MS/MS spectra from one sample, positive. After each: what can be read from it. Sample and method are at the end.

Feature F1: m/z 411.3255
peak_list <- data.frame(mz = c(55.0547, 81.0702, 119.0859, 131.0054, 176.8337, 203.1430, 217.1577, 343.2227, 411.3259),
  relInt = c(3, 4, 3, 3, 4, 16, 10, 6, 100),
  assignment = c("C4H7+", "C6H9+", "C9H11+", NA, NA, "C14H19O+", NA, NA, "precursor"))
Interpretation: The ion is C28H43O2+. (p = 0.99). Retention 7.2 min.

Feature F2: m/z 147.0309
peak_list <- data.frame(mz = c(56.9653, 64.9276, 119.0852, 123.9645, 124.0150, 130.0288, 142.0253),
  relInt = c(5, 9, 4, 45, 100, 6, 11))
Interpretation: Unknown. Retention 7.3 min.

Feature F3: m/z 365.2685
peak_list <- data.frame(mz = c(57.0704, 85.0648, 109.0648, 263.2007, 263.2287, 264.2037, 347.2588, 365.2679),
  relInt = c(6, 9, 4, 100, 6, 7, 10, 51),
  assignment = c("C4H9+", "C5H9O+", "C7H9O+", "C17H27O2+", NA, NA, "C22H35O3+ loss of H2O", "precursor"))
Interpretation: The ion is C22H37O4+. (p = 0.95). Retention 7.5 min.

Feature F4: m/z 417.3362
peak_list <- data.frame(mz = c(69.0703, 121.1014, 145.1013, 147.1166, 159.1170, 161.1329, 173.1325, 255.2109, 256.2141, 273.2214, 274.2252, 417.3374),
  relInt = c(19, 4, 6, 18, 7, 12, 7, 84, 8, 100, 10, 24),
  assignment = c("C5H9+", "C9H13+", "C11H13+", "C11H15+", "C12H15+", "C12H17+", "C13H17+", "C19H27+", NA, "C19H29O+", NA, "precursor"))
Interpretation: [M+H]+, C27H44O3, CC1CCC2(OC1)OC1CC3C4CCC5CC(O)CCC5(C)C4CCC3(C)C1C2C, Tigogenin [level 2]. Retention 8.3 min.

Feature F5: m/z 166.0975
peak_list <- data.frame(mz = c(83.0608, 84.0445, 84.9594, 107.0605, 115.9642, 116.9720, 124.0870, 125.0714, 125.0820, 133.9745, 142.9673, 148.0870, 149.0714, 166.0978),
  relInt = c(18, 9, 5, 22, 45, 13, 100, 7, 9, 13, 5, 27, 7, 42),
  assignment = c("C4H7N2+ loss of C4H5NO", "C4H6NO+ loss of C4H6N2", NA, "C6H7N2+ loss of C2H5NO", NA, NA, "C6H10N3+ loss of C2H2O", "C6H9N2O+ loss of C2H3N", NA, NA, NA, "C8H10N3+ loss of H2O", "C8H9N2O+ loss of NH3", "precursor"))
Interpretation: Ion C8H12N3O+, likely [M+H]+ of C8H11N3O; structure open. (p = 0.94). Retention 8.9 min.

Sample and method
Acquired on: Q Exactive
Run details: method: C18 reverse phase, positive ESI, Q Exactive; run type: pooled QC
Data set: SD Zoo - Rhino fecal samples 2019
